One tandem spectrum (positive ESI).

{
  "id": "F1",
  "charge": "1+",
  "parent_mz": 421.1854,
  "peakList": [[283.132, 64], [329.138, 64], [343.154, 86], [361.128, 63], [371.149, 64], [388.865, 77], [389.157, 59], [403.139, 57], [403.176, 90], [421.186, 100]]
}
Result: Likely formula C22H28O8 ([M+H]+, ion C22H29O8+). (p = 0.93). Elutes at 14.9 min.
Peak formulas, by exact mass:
  m/z 283.132 C18H19O3+
  m/z 329.138 C19H21O5+ loss of C3H8O3
  m/z 343.154 C20H23O5+ loss of C2H6O3
  m/z 361.128 C19H21O7+ loss of C3H8O
  m/z 371.149 C21H23O6+ loss of CH6O2
  m/z 403.176 C22H27O7+ loss of H2O
  m/z 421.186 C22H29O8+ precursor

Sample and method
Listed for the study as a whole: Synechococcus, environmental samples
Acquired on: Q Exactive HF
Preparation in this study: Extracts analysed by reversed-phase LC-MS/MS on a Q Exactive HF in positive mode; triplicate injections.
Method: positive mode LC-MS/MS, Q Exactive HF
Data set: DOM Interlab-LCMS 2021 - Lab24
